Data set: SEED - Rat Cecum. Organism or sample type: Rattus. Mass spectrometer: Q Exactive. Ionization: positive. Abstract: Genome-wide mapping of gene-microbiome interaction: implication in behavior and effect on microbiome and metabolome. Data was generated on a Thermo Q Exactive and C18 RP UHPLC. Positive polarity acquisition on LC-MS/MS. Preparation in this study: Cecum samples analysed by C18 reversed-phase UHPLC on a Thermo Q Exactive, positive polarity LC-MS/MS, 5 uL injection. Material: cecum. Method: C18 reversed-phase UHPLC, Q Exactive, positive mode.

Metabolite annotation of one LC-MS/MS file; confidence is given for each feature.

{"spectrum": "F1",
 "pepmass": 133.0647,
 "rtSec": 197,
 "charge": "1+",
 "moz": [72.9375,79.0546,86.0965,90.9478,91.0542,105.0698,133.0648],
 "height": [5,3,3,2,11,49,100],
 "label": ["","C6H7+ (loss of C3H2O)","","","C7H7+ (loss of C2H2O)","C8H9+ (loss of CO)","precursor"]}
Assignment: Ion formula C9H9O+; adduct and structure open.

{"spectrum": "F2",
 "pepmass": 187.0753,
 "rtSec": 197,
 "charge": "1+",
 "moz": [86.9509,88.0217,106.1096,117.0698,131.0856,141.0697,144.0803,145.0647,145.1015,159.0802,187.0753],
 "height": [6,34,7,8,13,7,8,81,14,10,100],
 "label": ["","","","C9H9+ (loss of C3H2O2)","C10H11+ (loss of C2O2)","C11H9+ (loss of CH2O2)","","C10H9O+ (loss of C2H2O)","","C11H11O+ (loss of CO)","precursor"]}
Assignment: Ion formula C12H11O2+; adduct and structure open.

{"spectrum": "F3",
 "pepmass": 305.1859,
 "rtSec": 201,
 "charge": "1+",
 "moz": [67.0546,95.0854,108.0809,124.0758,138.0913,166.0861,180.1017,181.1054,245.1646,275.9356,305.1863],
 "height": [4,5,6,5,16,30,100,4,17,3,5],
 "label": ["","C7H11+","C7H10N+","C7H10NO+","C8H12NO+","C9H12NO2+","C10H14NO2+","","C15H21N2O+ (loss of C2H4O2)","","precursor"]}
Assignment: Ion formula C17H25N2O3+; adduct and structure open.

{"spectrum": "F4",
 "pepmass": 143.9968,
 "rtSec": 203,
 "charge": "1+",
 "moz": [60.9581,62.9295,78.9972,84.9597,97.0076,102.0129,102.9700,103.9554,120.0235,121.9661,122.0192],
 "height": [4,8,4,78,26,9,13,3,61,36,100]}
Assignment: Unassigned.

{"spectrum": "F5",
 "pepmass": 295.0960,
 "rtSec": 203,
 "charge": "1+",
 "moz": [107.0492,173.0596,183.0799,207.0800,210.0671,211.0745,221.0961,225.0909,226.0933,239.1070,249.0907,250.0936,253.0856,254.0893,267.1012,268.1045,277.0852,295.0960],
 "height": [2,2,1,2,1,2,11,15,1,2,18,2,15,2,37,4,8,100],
 "label": ["C7H7O+","C11H9O2+","","C15H11O+ (loss of C3H4O3)","","C14H11O2+ (loss of C4H4O2)","C16H13O+ (loss of C2H2O3)","C15H13O2+ (loss of C3H2O2)","","C16H15O2+ (loss of C2O2)","C17H13O2+ (loss of CH2O2)","","C16H13O3+ (loss of C2H2O)","","C17H15O3+ (loss of CO)","","C18H13O3+ (loss of H2O)","precursor"]}
Assignment: Ion formula C18H15O4+; adduct and structure open.

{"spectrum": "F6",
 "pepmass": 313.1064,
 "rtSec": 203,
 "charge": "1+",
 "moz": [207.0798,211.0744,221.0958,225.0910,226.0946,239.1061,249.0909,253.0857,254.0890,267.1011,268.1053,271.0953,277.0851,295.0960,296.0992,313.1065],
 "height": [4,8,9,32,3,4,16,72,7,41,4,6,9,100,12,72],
 "label": ["","C14H11O2+","C16H13O+ (loss of C2H4O4)","C15H13O2+ (loss of C3H4O3)","","","C17H13O2+ (loss of CH2O2 + H2O)","C16H13O3+ (loss of C2H4O2)","","C17H15O3+ (loss of CH2O2)","","C16H15O4+ (loss of C2H2O)","C18H13O3+ (loss of 2 H2O)","C18H15O4+ (loss of H2O)","","precursor"]}
Assignment: Ion C18H17O5+, likely [M+H]+ of C18H16O5; structure open.

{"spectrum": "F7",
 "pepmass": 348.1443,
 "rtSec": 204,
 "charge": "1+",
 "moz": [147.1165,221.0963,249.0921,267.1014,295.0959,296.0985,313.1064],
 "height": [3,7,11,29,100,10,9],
 "label": ["","C16H13O+","","C17H15O3+ (loss of CH7NO3)","C18H15O4+ (loss of 2 H2O + NH3)","","C18H17O5+ (loss of H2O + NH3)"]}
Assignment: Ion C18H22NO6+, likely [M+NH4]+ of C18H18O6; structure open.

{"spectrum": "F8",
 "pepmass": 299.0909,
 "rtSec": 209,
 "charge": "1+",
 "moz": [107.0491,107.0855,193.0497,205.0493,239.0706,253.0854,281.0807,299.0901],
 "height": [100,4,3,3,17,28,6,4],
 "label": ["C7H7O+","","","","C15H11O3+ (loss of C2H4O2)","C16H13O3+ (loss of CH2O2)","C17H13O4+ (loss of H2O)","precursor"]}
Assignment: Ion formula C17H15O5+; adduct and structure open.

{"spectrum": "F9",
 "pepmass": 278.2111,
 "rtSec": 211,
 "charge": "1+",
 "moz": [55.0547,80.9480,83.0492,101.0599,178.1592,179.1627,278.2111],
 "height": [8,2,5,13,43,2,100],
 "label": ["C4H7+","","C5H7O+","C5H9O2+","C12H20N+","","precursor"]}
Assignment: Ion formula C17H28NO2+; adduct and structure open.

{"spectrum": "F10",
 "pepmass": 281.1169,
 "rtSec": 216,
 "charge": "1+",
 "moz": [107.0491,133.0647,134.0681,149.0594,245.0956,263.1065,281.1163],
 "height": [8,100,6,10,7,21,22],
 "label": ["C7H7O+","C9H9O+","","C9H9O2+","C18H13O+ (loss of 2 H2O)","C18H15O2+ (loss of H2O)","precursor"]}
Assignment: Ion formula C18H17O3+; adduct and structure open. Class: Furanoid lignans.
Structure candidates for C18H18O4 [M+H-H2O]+, most likely first: Enterolactone, O=C1OCC(Cc2cccc(O)c2)C1Cc1cccc(O)c1, p=30%; other, p=70%

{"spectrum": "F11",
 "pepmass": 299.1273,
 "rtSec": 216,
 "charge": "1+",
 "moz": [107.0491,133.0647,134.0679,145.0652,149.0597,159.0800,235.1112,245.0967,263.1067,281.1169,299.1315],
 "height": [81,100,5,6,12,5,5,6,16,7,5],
 "label": ["C7H7O+ (piece *Cc1cccc(O)c1)","C9H9O+","","C10H9O+","C9H9O2+","C11H11O+","C17H15O+ (loss of CH2O2 + H2O)","C18H13O+ (loss of 3 H2O)","C18H15O2+ (loss of 2 H2O)","C18H17O3+ (loss of H2O)",""]}
Assignment: Neutral formula C18H18O4 ([M+H]+); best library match Enterolactone, SMILES O=C1OCC(Cc2cccc(O)c2)C1Cc1cccc(O)c1.

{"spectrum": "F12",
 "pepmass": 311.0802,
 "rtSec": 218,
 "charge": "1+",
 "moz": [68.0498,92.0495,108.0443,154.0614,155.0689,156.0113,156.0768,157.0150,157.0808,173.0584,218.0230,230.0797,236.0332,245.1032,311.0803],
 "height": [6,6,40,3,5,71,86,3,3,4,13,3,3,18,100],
 "label": ["","C6H6N+","C6H6NO+","C6H8N3O2+","","C6H6NO2S+","C6H10N3O2+","","","","C6H8N3O4S+ (loss of C6H7N)","","","C12H13N4O2+ (loss of H2O2S)","precursor"]}
Assignment: Level 2: Sulfadimethoxine | C12H14N4O4S | [M+H]+ | COc1cc(NS(=O)(=O)c2ccc(N)cc2)nc(OC)n1 The isomer Sulfadoxine (COc1ncnc(NS(=O)(=O)c2ccc(N)cc2)c1OC) fits about as well.

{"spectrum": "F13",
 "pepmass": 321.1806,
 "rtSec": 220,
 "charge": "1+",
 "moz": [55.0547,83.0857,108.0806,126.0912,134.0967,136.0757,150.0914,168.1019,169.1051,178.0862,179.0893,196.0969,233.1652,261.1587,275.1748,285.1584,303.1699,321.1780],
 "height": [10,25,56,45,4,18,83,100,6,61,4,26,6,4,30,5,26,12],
 "label": ["C4H7+","C6H11+","C7H10N+","C7H12NO+","","C8H10NO+","C9H12NO+","C9H14NO2+","","C10H12NO2+","","C10H14NO3+","C14H21N2O+ (loss of C3H4O3)","C15H21N2O2+ (loss of C2H4O2)","C16H23N2O2+ (loss of CH2O2)","C17H21N2O2+ (loss of 2 H2O)","C17H23N2O3+ (loss of H2O)","precursor"]}
Assignment: Ion C17H25N2O4+, likely [M+H]+ of C17H24N2O4; structure open.

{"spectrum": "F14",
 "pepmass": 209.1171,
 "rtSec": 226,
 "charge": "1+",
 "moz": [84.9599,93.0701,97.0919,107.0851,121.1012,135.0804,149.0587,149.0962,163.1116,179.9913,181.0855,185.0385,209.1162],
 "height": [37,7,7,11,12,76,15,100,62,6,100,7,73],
 "label": ["","C7H9+","","C8H11+","C9H13+ (loss of C3H4O3)","C9H11O+ (loss of C3H6O2)","C9H9O2+ (loss of C3H8O)","C10H13O+ (loss of C2H4O2)","C11H15O+ (loss of CH2O2)","","C10H13O3+ (loss of C2H4)","","precursor"]}
Assignment: Ion formula C12H17O3+; adduct and structure open.

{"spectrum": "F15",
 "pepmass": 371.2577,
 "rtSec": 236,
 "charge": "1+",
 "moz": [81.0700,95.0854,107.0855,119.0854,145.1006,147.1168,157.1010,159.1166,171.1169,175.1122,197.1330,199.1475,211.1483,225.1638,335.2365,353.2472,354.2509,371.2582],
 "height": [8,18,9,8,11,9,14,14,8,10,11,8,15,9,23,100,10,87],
 "label": ["C6H9+","C7H11+","C8H11+","C9H11+","C11H13+","C11H15+","C12H13+","C12H15+","C13H15+","C12H15O+","C15H17+","C15H19+","C16H19+","C17H21+","C24H31O+ (loss of 2 H2O)","C24H33O2+ (loss of H2O)","","precursor"]}
Assignment: Ion formula C24H35O3+; adduct and structure open.

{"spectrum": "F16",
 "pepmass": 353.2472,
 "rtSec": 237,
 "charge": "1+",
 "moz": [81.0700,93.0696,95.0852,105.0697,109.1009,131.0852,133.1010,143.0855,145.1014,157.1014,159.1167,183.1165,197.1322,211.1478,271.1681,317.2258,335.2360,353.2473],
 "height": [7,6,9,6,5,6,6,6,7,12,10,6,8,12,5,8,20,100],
 "label": ["C6H9+","C7H9+","C7H11+","C8H9+","C8H13+","C10H11+","C10H13+","C11H11+","C11H13+","C12H13+","C12H15+","C14H15+","C15H17+","C16H19+","C18H23O2+ (loss of C6H10)","C24H29+ (loss of 2 H2O)","C24H31O+ (loss of H2O)","precursor"]}
Assignment: Ion formula C24H33O2+; adduct and structure open.

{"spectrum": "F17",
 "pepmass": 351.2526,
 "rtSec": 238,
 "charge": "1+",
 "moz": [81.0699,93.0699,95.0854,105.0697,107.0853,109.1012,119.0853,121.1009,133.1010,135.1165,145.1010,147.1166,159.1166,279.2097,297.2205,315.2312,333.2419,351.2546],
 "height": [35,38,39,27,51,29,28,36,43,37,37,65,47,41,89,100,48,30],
 "label": ["C6H9+","C7H9+","C7H11+","C8H9+","C8H11+","C8H13+","C9H11+","C9H13+","C10H13+","C10H15+","C11H13+","C11H15+","C12H15+","C21H27+ (loss of H8O4)","C21H29O+ (loss of 3 H2O)","C21H31O2+ (loss of 2 H2O)","C21H33O3+ (loss of H2O)","precursor"]}
Assignment: Ion C21H35O4+, likely [M+H]+ of C21H34O4; structure open.
Structure candidates for C21H34O4 [M+H]+, most likely first: 3alpha,20alpha,21-Trihydroxy-5beta-pregnane-11-one, CC12CC(=O)C3C(CCC4CC(O)CCC43C)C1CCC2C(O)CO, p=30%; Pregnanetriolone, CC(O)C1(O)CCC2C3CCC4CC(O)CCC4(C)C3C(=O)CC21C, p=7%; other, p=63%

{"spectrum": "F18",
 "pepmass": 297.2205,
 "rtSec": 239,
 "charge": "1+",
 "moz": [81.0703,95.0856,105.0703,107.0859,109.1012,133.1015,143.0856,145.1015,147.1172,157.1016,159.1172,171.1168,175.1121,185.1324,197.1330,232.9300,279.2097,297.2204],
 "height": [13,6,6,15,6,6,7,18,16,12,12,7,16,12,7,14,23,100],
 "label": ["C6H9+","C7H11+","C8H9+","C8H11+","C8H13+","C10H13+","C11H11+","C11H13+","C11H15+","C12H13+","C12H15+","C13H15+","C12H15O+","C14H17+","C15H17+","","C21H27+ (loss of H2O)","precursor"]}
Assignment: Ion formula C21H29O+; adduct and structure open.

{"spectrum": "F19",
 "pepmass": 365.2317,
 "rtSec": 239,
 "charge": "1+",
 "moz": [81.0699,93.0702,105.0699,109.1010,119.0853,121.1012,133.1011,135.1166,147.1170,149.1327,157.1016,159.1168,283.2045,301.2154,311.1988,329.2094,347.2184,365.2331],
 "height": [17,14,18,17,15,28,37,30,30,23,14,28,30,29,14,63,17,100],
 "label": ["C6H9+","C7H9+","C8H9+","C8H13+","C9H11+","C9H13+","C10H13+","C10H15+","C11H15+","C11H17+","C12H13+","C12H15+","C20H27O+ (loss of CH6O4)","C20H29O2+ (loss of CH2O2 + H2O)","","C21H29O3+ (loss of 2 H2O)","","precursor"]}
Assignment: Ion C21H33O5+, likely [M+H]+ of C21H32O5; structure open.
Structure candidates for C21H32O5 [M+H]+, most likely first: Tetrahydrocortisone, CC12CCC(O)CC1CCC1C2C(=O)CC2(C)C1CCC2(O)C(=O)CO, p=28%; CC12CC(=O)C3C(CCC4CC(O)CCC43C)C1CCC2C(O)C(=O)O, p=19%; Tetrahydroaldosterone, CC12CCC(O)CC1CCC1C2C2CC3(C(O)O2)C(C(=O)CO)CCC13, p=14%; CC12CC(=O)C3C(CCC4CCCC(O)C43C)C1CCC2C(=O)C(O)O, p=9%; CC(=O)C1(O)C(O)CC2C3CCC4CC(O)CCC4(C)C3C(=O)CC21C, p=4%; other, p=26%

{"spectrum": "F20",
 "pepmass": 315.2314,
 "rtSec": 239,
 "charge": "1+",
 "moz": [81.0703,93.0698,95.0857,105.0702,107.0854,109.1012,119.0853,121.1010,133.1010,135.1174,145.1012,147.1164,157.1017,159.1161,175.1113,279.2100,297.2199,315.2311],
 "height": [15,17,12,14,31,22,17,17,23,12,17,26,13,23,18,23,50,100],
 "label": ["C6H9+","C7H9+","C7H11+","C8H9+","C8H11+","C8H13+","C9H11+","C9H13+","C10H13+","C10H15+","C11H13+","C11H15+","C12H13+","C12H15+","","C21H27+ (loss of 2 H2O)","C21H29O+ (loss of H2O)","precursor"]}
Assignment: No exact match. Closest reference: 9-acetyl-17-hydroxy-10,14-dimethyl-20-oxahexacyclo[11.9.0.0<2,10>.0<4,9>.0<14, 19>.0<19,21>]docosane, CC(=O)C12CCCCC1CC1C3CC4OC45CC(O)CCC5(C)C3CCC12C ([M+H-H2O]+ 369.2788), shifted by -54.0470 (-C4H6). Ion formula C21H31O2+. The link is tentative. May be an in-source fragment of F17.

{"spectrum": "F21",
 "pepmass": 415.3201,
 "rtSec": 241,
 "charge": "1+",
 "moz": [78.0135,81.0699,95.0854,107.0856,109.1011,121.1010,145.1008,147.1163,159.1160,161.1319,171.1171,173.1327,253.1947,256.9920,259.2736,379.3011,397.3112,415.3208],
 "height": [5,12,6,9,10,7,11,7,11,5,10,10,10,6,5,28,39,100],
 "label": ["","C6H9+","C7H11+","C8H11+","C8H13+","C9H13+","C11H13+","C11H15+","C12H15+","C12H17+","C13H15+","C13H17+","C19H25+","","","","C27H41O2+ (loss of H2O)","precursor"]}
Assignment: Ion formula C27H43O3+; adduct and structure open.
Structure candidates for C27H42O3 [M+H]+, most likely first: CC1CCC2(OC1)OC1CC3C4CC=C5CC(O)CCC5(C)C4CCC3C1(C)C2C, p=9%; Pseudodiosgenin, CC1=C(CCC(C)CO)OC2CC3C4CC=C5CC(O)CCC5(C)C4CCC3(C)C12, p=5%; other, p=86%

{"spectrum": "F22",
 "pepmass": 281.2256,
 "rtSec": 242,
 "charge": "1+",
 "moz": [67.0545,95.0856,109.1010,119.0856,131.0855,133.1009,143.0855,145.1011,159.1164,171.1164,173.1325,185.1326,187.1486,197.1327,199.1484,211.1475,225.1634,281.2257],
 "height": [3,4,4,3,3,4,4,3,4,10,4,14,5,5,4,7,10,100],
 "label": ["C5H7+","C7H11+","C8H13+","C9H11+","C10H11+","C10H13+","C11H11+","C11H13+","C12H15+","C13H15+","C13H17+","C14H17+ (loss of C7H12)","C14H19+ (loss of C7H10)","C15H17+ (loss of C6H12)","C15H19+ (loss of C6H10)","C16H19+ (loss of C5H10)","C17H21+ (loss of C4H8)","precursor"]}
Assignment: Ion formula C21H29+; adduct and structure open.

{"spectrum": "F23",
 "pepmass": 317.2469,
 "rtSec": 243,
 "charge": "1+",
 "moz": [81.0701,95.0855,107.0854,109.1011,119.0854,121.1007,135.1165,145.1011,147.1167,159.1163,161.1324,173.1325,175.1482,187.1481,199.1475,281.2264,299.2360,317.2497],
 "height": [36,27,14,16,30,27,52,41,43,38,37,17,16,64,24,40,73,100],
 "label": ["C6H9+","C7H11+","C8H11+","C8H13+","C9H11+","C9H13+","C10H15+","C11H13+","C11H15+","C12H15+","C12H17+","C13H17+","C13H19+","C14H19+","C15H19+","C21H29+ (loss of 2 H2O)","C21H31O+ (loss of H2O)","precursor"]}
Assignment: [M+H]+ of C21H32O2. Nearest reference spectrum pregnenolone, C1=C2CC(O)CCC2(C)C2CCC3(C)C(C(C)=O)CCC3C2C1; the fit is partial, so an isomer is as likely.

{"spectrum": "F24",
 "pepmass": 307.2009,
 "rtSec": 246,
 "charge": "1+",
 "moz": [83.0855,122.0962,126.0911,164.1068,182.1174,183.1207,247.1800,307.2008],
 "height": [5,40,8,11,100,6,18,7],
 "label": ["C6H11+","C8H12N+","C7H12NO+","C10H14NO+","C10H16NO2+","","C15H23N2O+ (loss of C2H4O2)","precursor"]}
Assignment: Tentative composition C17H27N2O3+.

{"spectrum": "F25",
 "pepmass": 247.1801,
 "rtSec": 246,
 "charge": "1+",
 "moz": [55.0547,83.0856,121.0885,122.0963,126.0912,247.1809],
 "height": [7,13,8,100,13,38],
 "label": ["C4H7+","C6H11+","","C8H12N+","C7H12NO+","precursor"]}
Assignment: Ion formula C15H23N2O+; adduct and structure open.

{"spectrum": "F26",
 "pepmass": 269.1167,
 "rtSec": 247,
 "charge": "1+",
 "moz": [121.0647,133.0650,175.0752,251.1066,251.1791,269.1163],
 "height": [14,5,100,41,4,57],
 "label": ["C8H9O+","C9H9O+","C11H11O2+ (loss of C6H6O)","C17H15O2+ (loss of H2O)","","precursor"]}
Assignment: Ion formula C17H17O3+; adduct and structure open.

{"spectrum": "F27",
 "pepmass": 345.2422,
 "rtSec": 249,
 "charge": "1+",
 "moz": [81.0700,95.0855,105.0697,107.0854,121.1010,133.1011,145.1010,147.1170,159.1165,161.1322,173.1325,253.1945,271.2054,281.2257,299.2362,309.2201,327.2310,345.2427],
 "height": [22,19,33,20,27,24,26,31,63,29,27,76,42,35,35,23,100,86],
 "label": ["C6H9+","C7H11+","C8H9+","C8H11+","C9H13+","C10H13+","C11H13+","C11H15+","C12H15+","C12H17+","C13H17+","C19H25+ (loss of C3H8O3)","C19H27O+ (loss of C3H6O2)","C21H29+ (loss of CH2O2 + H2O)","C21H31O+ (loss of CH2O2)","C22H29O+ (loss of 2 H2O)","C22H31O2+ (loss of H2O)","precursor"]}
Assignment: Ion formula C22H33O3+; adduct and structure open.
Structure candidates, most likely first: Dinorhyocholic acid, CC(C(=O)O)C1CCC2C3C(O)C(O)C4CC(O)CCC4(C)C3CCC12C as [M+H-2H2O]+, p=17%; CC1C(=O)OC2CC3C4CCC5CC6OC6CC5(C)C4CCC3(C)C21 as [M+H]+, p=9%; CC1C(=O)OC2CC3C4CCC5CC(O)C(O)CC5(C)C4CCC3(C)C21 as [M+H-H2O]+, p=7%; CC(C(=O)O)C1CCC2C3CC(=O)C45CC4CCC5(C)C3CCC12C as [M+H]+, p=4%; CC1C(=O)OC2CC3C4CCC5CC(=O)CCC5(C)C4CCC3(C)C21 as [M+H]+, p=4%; other, p=59%

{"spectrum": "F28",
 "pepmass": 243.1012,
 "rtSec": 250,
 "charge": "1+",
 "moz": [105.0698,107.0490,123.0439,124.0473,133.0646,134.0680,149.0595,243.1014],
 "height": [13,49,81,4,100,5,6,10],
 "label": ["C8H9+","C7H7O+ hydroxybenzyl","C7H7O2+","","C9H9O+","","C9H9O2+ (piece *C1COc2cc(O)ccc2C1)","precursor"]}
Assignment: Level 2: Equol | C15H14O3 | [M+H]+ | Oc1ccc(C2COc3cc(O)ccc3C2)cc1 Isomers are not excluded.

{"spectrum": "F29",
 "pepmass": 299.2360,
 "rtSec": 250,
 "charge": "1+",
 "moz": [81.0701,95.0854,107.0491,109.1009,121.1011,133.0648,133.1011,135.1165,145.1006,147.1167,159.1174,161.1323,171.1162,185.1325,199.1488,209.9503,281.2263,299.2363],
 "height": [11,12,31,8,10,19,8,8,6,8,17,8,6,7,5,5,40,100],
 "label": ["C6H9+","C7H11+","C7H7O+","C8H13+","C9H13+","C9H9O+","C10H13+","C10H15+","C11H13+","C11H15+","C12H15+","C12H17+","C13H15+","C14H17+","C15H19+","","C21H29+ (loss of H2O)","precursor"]}
Assignment: Ion formula C21H31O+; adduct and structure open.
